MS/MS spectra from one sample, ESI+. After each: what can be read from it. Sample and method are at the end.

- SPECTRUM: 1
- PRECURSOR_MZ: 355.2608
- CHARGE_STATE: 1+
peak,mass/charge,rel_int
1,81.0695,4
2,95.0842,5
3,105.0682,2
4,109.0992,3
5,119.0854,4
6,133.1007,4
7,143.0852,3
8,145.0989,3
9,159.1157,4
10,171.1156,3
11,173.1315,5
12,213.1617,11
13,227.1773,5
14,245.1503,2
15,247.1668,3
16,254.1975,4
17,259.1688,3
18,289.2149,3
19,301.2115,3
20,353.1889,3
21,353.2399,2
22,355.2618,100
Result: The ion is C24H35O2+. Confidence 1.00. RT = 287 s.
Peaks:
- 81.0695 = C6H9+
- 95.0842 = C7H11+
- 105.0682 = C8H9+
- 109.0992 = C8H13+
- 119.0854 = C9H11+
- 133.1007 = C10H13+
- 143.0852 = C11H11+
- 145.0989 = C11H13+
- 159.1157 = C12H15+
- 171.1156 = C13H15+
- 173.1315 = C13H17+
- 213.1617 = C16H21+
- 227.1773 = C17H23+
- 245.1503 = C16H21O2+
- 247.1668 = C16H23O2+
- 259.1688 = C17H23O2+ (C7H12 lost)
- 289.2149 = C19H29O2+ (C5H6 lost)
- 301.2115 = C20H29O2+ (C4H6 lost)
- 355.2618 = precursor

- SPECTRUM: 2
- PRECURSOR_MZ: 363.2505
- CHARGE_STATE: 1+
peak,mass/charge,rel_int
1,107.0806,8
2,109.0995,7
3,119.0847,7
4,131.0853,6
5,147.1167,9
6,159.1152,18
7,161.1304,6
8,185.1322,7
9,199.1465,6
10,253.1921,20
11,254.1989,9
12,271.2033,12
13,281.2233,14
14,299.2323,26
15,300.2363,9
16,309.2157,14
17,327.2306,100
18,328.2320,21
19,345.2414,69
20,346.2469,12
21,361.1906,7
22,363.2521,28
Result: Ion C22H35O4+, likely [M+H]+ of C22H34O4; structure open. Confidence 0.90. RT = 265 s.
Peaks:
- 109.0995 = C8H13+
- 119.0847 = C9H11+
- 131.0853 = C10H11+
- 147.1167 = C11H15+
- 159.1152 = C12H15+
- 161.1304 = C12H17+
- 185.1322 = C14H17+
- 199.1465 = C15H19+
- 253.1921 = C19H25+
- 271.2033 = C19H27O+ (C3H8O3 lost)
- 281.2233 = C21H29+ (CH6O4 lost)
- 299.2323 = C21H31O+ (CH2O2 + H2O lost)
- 309.2157 = C22H29O+ (3 H2O lost)
- 327.2306 = C22H31O2+ (2 H2O lost)
- 345.2414 = C22H33O3+ (H2O lost)
- 363.2521 = precursor

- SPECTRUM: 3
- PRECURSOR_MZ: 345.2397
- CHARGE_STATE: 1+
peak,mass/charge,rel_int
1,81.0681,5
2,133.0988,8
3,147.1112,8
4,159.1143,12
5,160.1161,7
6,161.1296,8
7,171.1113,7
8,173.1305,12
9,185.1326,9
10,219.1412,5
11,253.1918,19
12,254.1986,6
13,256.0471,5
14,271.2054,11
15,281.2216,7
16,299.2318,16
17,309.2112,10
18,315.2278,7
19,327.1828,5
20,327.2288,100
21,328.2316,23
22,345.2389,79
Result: The ion is C22H33O3+. Confidence 1.00. RT = 265 s.
Peaks:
- 81.0681 = C6H9+
- 133.0988 = C10H13+
- 159.1143 = C12H15+
- 161.1296 = C12H17+
- 173.1305 = C13H17+
- 253.1918 = C19H25+ (C3H8O3 lost)
- 281.2216 = C21H29+ (CH2O2 + H2O lost)
- 299.2318 = C21H31O+ (CH2O2 lost)
- 315.2278 = C21H31O2+ (CH2O lost)
- 327.2288 = C22H31O2+ (H2O lost)
- 345.2389 = precursor

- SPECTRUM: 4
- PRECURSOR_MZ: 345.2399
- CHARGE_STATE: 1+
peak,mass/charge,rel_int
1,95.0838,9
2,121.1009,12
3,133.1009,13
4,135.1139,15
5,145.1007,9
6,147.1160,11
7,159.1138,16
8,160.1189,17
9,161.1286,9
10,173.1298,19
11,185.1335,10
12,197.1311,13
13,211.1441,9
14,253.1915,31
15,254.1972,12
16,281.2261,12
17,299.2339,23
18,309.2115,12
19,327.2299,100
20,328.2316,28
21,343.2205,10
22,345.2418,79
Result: The ion is C22H33O3+. Confidence 1.00. RT = 264 s.
Peaks:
- 95.0838 = C7H11+
- 121.1009 = C9H13+
- 133.1009 = C10H13+
- 145.1007 = C11H13+
- 147.1160 = C11H15+
- 173.1298 = C13H17+
- 197.1311 = C15H17+
- 253.1915 = C19H25+ (C3H8O3 lost)
- 299.2339 = C21H31O+ (CH2O2 lost)
- 327.2299 = C22H31O2+ (H2O lost)
- 345.2418 = precursor

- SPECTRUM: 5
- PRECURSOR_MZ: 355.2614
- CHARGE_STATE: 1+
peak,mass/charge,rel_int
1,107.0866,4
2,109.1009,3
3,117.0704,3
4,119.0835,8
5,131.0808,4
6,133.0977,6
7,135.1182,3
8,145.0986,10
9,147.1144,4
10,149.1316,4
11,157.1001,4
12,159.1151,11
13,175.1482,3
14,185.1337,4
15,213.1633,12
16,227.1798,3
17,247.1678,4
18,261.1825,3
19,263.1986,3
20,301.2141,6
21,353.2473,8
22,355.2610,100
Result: The ion is C24H35O2+. Possibly formed in the source. Confidence 0.94. RT = 288 s.
Peaks:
- 109.1009 = C8H13+
- 119.0835 = C9H11+
- 145.0986 = C11H13+
- 147.1144 = C11H15+
- 149.1316 = C11H17+
- 157.1001 = C12H13+
- 159.1151 = C12H15+
- 213.1633 = C16H21+
- 247.1678 = C16H23O2+
- 261.1825 = C17H25O2+ (C7H10 lost)
- 263.1986 = C17H27O2+ (C7H8 lost)
- 301.2141 = C20H29O2+ (C4H6 lost)
- 355.2610 = precursor

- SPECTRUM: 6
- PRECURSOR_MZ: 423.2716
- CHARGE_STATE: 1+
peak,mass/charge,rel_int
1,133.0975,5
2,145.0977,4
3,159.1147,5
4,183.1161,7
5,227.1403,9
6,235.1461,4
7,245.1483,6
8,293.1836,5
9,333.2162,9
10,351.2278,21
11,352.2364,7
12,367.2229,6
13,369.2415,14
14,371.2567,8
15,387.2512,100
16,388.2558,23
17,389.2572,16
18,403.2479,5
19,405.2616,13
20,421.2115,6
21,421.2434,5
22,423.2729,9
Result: Ion C24H39O6+, likely [M+H]+ of C24H38O6; structure open. Likely class: Steroids and steroid derivatives. Confidence 0.84. RT = 298 s.
Peaks:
- 159.1147 = C12H15+
- 183.1161 = C14H15+
- 227.1403 = C16H19O+
- 333.2162 = C24H29O+ (H10O5 lost)
- 351.2278 = C24H31O2+ (H8O4 lost)
- 369.2415 = C24H33O3+ (3 H2O lost)
- 387.2512 = C24H35O4+ (2 H2O lost)
- 405.2616 = C24H37O5+ (H2O lost)
- 423.2729 = precursor
Structure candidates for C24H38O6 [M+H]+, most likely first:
- 0.08 CC(CCC(=O)O)C1CCC2C3C(=O)C(O)C4CC(O)CCC4(C)C3CC(O)C12C
- 0.04 CC(CCC(=O)O)C1CCC2C3C(O)CC4CC(O)CCC4(C)C3C(=O)C(O)C12C
- 0.88 other

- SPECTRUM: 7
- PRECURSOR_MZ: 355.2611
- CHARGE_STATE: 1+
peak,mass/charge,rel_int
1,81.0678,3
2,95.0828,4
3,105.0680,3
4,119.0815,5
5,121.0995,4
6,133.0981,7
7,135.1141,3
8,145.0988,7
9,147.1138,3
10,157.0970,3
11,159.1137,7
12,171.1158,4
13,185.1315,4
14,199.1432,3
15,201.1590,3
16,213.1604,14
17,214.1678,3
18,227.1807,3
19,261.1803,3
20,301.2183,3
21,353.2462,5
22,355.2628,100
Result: The ion is C24H35O2+. Likely class: Steroids and steroid derivatives. Possibly formed in the source. Confidence 1.00. RT = 285 s.
Peaks:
- 81.0678 = C6H9+
- 105.0680 = C8H9+
- 121.0995 = C9H13+
- 135.1141 = C10H15+
- 145.0988 = C11H13+
- 171.1158 = C13H15+
- 185.1315 = C14H17+
- 213.1604 = C16H21+
- 261.1803 = C17H25O2+ (C7H10 lost)
- 355.2628 = precursor

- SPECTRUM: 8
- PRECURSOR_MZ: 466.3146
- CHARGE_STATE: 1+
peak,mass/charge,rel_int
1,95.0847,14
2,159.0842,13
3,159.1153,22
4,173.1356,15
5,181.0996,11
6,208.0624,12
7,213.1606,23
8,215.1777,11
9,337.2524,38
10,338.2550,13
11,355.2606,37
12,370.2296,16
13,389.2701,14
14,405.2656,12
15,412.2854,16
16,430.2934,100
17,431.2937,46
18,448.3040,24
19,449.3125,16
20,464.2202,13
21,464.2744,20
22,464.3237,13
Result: The ion is C26H44NO6+. Likely class: Steroids and steroid derivatives. Confidence 0.99. RT = 272 s.
Peaks:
- 95.0847 = C7H11+
- 159.1153 = C12H15+
- 181.0996 = C14H13+
- 213.1606 = C16H21+
- 215.1777 = C16H23+
- 337.2524 = C17H37O6+
- 355.2606 = C24H35O2+
- 430.2934 = C26H40NO4+ (2 H2O lost)
- 448.3040 = C26H42NO5+ (H2O lost)

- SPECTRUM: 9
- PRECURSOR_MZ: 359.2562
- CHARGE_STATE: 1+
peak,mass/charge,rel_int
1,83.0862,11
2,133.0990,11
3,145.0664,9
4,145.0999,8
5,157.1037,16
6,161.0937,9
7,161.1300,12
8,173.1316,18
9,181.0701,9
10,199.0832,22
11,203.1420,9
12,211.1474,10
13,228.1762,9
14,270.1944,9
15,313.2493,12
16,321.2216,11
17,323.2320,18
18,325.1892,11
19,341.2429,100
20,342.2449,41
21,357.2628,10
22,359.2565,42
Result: The ion is C23H35O3+. Confidence 0.96. RT = 266 s.
Peaks:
- 133.0990 = C10H13+
- 145.0999 = C11H13+
- 161.0937 = C11H13O+
- 161.1300 = C12H17+
- 173.1316 = C13H17+
- 203.1420 = C14H19O+
- 211.1474 = C16H19+
- 313.2493 = C22H33O+ (CH2O2 lost)
- 323.2320 = C23H31O+ (2 H2O lost)
- 341.2429 = C23H33O2+ (H2O lost)
- 359.2565 = precursor

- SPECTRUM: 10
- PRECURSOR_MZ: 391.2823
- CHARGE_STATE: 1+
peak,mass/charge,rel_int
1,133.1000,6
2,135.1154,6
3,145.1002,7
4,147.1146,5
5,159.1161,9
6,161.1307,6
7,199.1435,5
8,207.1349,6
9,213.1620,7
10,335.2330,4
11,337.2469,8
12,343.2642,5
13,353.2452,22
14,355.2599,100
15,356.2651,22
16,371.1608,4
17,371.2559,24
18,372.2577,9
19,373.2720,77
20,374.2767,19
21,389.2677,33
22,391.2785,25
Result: The ion is C24H39O4+. Likely class: Steroids and steroid derivatives. Confidence 1.00. RT = 284 s.
Peaks:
- 133.1000 = C10H13+
- 135.1154 = C10H15+
- 145.1002 = C11H13+
- 147.1146 = C11H15+
- 159.1161 = C12H15+
- 161.1307 = C12H17+
- 207.1349 = C13H19O2+
- 213.1620 = C16H21+
- 337.2469 = C24H33O+ (3 H2O lost)
- 355.2599 = C24H35O2+ (2 H2O lost)
- 373.2720 = C24H37O3+ (H2O lost)
- 391.2785 = precursor

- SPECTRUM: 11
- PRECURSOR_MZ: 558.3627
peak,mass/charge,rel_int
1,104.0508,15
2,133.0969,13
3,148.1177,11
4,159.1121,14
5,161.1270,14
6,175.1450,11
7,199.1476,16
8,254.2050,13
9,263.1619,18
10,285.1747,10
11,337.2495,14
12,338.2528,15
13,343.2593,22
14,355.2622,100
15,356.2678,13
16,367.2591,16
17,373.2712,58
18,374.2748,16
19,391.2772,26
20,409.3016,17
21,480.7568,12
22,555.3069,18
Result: Not annotated. RT = 285 s

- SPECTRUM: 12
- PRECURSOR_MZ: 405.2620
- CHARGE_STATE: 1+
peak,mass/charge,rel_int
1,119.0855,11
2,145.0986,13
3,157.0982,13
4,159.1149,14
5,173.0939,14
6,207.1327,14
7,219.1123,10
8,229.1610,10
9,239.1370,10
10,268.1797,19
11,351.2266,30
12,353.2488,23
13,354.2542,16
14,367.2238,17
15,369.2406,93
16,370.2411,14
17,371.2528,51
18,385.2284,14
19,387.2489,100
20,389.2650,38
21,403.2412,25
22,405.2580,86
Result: The ion is C24H37O5+. Likely class: Steroids and steroid derivatives. Possibly formed in the source. Confidence 1.00. RT = 274 s.
Peaks:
- 119.0855 = C9H11+
- 145.0986 = C11H13+
- 159.1149 = C12H15+
- 173.0939 = C12H13O+
- 351.2266 = C24H31O2+ (3 H2O lost)
- 369.2406 = C24H33O3+ (2 H2O lost)
- 387.2489 = C24H35O4+ (H2O lost)
- 405.2580 = precursor

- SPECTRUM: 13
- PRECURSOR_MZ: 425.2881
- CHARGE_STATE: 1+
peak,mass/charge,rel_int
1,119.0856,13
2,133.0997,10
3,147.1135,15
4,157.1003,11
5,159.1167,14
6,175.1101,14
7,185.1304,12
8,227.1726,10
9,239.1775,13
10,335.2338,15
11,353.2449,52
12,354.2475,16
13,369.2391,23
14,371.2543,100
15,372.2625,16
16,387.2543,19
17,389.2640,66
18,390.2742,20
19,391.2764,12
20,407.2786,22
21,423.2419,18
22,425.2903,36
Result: Ion C24H41O6+, likely [M+H]+ of C24H40O6; structure open. Likely class: Steroids and steroid derivatives. Confidence 0.94. RT = 274 s.
Peaks:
- 119.0856 = C9H11+
- 133.0997 = C10H13+
- 157.1003 = C12H13+
- 175.1101 = C12H15O+
- 185.1304 = C14H17+
- 335.2338 = C24H31O+ (H10O5 lost)
- 353.2449 = C24H33O2+ (H8O4 lost)
- 371.2543 = C24H35O3+ (3 H2O lost)
- 389.2640 = C24H37O4+ (2 H2O lost)
- 407.2786 = C24H39O5+ (H2O lost)
- 425.2903 = precursor

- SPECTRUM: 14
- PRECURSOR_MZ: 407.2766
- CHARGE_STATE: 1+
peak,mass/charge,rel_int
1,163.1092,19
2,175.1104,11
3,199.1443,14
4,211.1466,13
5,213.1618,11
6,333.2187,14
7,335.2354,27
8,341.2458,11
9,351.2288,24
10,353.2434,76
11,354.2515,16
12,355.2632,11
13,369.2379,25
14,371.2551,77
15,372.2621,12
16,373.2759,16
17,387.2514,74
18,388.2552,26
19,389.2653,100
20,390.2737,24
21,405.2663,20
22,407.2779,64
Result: The ion is C24H39O5+. Confidence 1.00. RT = 287 s.
Peaks:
- 163.1092 = C11H15O+
- 175.1104 = C12H15O+
- 211.1466 = C16H19+
- 213.1618 = C16H21+
- 335.2354 = C24H31O+ (H8O4 lost)
- 341.2458 = C23H33O2+ (CH6O3 lost)
- 353.2434 = C24H33O2+ (3 H2O lost)
- 371.2551 = C24H35O3+ (2 H2O lost)
- 389.2653 = C24H37O4+ (H2O lost)
- 407.2779 = precursor

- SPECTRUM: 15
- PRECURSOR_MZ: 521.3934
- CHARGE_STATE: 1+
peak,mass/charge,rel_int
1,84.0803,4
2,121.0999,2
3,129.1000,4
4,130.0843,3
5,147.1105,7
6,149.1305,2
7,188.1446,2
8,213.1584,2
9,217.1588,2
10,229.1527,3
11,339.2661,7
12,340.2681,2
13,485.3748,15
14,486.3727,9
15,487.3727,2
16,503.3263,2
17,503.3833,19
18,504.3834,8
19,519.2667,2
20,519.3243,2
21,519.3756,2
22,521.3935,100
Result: Lys-DCA, CC(CCC(=O)NC(CCCCN)C(=O)O)C1CCC2C3CCC4CC(O)CCC4(C)C3CC(O)C12C or a close isomer (C30H52N2O5, [M+H]+). Likely class: Steroids and steroid derivatives. Confidence 0.92. RT = 299 s.
Peaks:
- 84.0803 = C5H10N+
- 121.0999 = C9H13+
- 129.1000 = C6H13N2O+
- 130.0843 = C6H12NO2+
- 147.1105 = C6H15N2O2+
- 149.1305 = C11H17+
- 213.1584 = C11H21N2O2+
- 229.1527 = C11H21N2O3+
- 503.3833 = C30H51N2O4+ (H2O lost)
- 521.3935 = precursor
Structure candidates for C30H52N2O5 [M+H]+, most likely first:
- 0.14 Lys-DCA, CC(CCC(=O)NC(CCCCN)C(=O)O)C1CCC2C3CCC4CC(O)CCC4(C)C3CC(O)C12C
- 0.03 CC(CCC(=O)NCCCCC(N)C(=O)O)C1CCC2C3CCC4CC(O)CCC4(C)C3CC(O)C12C
- 0.83 other

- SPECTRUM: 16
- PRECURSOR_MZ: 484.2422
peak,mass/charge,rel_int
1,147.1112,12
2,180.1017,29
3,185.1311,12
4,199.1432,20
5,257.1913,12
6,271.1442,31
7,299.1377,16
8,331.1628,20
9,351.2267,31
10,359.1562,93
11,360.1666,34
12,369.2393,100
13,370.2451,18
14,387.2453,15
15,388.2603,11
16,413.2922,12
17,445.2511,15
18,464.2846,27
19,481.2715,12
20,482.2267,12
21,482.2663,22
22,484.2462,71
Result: No confident match or formula. RT = 273 s

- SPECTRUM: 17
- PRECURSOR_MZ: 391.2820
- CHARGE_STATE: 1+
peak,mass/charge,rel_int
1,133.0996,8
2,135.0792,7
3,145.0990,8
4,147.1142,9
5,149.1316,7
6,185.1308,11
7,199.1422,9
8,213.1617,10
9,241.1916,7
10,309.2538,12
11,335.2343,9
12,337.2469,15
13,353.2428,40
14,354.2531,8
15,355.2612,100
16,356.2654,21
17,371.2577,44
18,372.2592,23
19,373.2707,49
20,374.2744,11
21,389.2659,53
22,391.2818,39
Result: The ion is C24H39O4+. Likely class: Steroids and steroid derivatives. Confidence 1.00. RT = 287 s.
Peaks:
- 133.0996 = C10H13+
- 135.0792 = C9H11O+
- 145.0990 = C11H13+
- 147.1142 = C11H15+
- 149.1316 = C11H17+
- 185.1308 = C14H17+
- 213.1617 = C16H21+
- 241.1916 = C18H25+
- 309.2538 = C23H33+ (CH6O4 lost)
- 337.2469 = C24H33O+ (3 H2O lost)
- 355.2612 = C24H35O2+ (2 H2O lost)
- 373.2707 = C24H37O3+ (H2O lost)
- 391.2818 = precursor

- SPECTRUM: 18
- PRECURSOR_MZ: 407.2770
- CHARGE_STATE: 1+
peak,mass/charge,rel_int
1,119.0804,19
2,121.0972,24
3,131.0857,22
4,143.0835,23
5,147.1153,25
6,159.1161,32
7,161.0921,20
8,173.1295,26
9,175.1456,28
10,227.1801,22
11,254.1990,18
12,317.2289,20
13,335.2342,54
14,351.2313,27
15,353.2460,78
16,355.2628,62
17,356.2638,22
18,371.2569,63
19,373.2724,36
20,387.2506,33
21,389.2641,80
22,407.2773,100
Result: The ion is C24H39O5+. Likely class: Steroids and steroid derivatives. Confidence 1.00. RT = 286 s.
Peaks:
- 143.0835 = C11H11+
- 147.1153 = C11H15+
- 159.1161 = C12H15+
- 173.1295 = C13H17+
- 175.1456 = C13H19+
- 317.2289 = C17H33O5+ (C7H6 lost)
- 335.2342 = C24H31O+ (H8O4 lost)
- 353.2460 = C24H33O2+ (3 H2O lost)
- 371.2569 = C24H35O3+ (2 H2O lost)
- 389.2641 = C24H37O4+ (H2O lost)
- 407.2773 = precursor

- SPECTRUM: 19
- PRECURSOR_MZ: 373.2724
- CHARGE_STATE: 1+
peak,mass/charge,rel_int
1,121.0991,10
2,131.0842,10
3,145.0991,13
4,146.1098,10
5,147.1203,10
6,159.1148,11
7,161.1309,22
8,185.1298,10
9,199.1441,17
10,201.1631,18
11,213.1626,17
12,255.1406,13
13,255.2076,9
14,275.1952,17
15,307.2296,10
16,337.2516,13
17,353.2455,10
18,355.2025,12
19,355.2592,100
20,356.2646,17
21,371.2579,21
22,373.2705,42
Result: The ion is C24H37O3+. Likely class: Steroids and steroid derivatives. Confidence 0.97. RT = 264 s.
Peaks:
- 121.0991 = C9H13+
- 131.0842 = C10H11+
- 145.0991 = C11H13+
- 159.1148 = C12H15+
- 161.1309 = C12H17+
- 185.1298 = C14H17+
- 201.1631 = C15H21+
- 213.1626 = C16H21+
- 255.2076 = C19H27+
- 337.2516 = C24H33O+ (2 H2O lost)
- 355.2592 = C24H35O2+ (H2O lost)
- 373.2705 = precursor

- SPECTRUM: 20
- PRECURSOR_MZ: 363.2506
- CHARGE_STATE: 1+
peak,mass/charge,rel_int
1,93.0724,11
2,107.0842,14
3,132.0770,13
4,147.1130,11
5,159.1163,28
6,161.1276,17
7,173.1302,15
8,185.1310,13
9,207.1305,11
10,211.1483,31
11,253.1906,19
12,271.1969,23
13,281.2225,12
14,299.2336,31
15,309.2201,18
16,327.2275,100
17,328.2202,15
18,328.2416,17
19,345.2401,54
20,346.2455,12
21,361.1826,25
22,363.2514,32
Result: The ion is C22H35O4+. Confidence 1.00. RT = 266 s.
Peaks:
- 107.0842 = C8H11+
- 159.1163 = C12H15+
- 173.1302 = C13H17+
- 185.1310 = C14H17+
- 253.1906 = C19H25+
- 281.2225 = C21H29+ (CH6O4 lost)
- 299.2336 = C21H31O+ (CH2O2 + H2O lost)
- 309.2201 = C22H29O+ (3 H2O lost)
- 327.2275 = C22H31O2+ (2 H2O lost)
- 345.2401 = C22H33O3+ (H2O lost)
- 363.2514 = precursor

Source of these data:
Organism or sample type: Mus musculus
Mass spectrometer: maXis
Preparation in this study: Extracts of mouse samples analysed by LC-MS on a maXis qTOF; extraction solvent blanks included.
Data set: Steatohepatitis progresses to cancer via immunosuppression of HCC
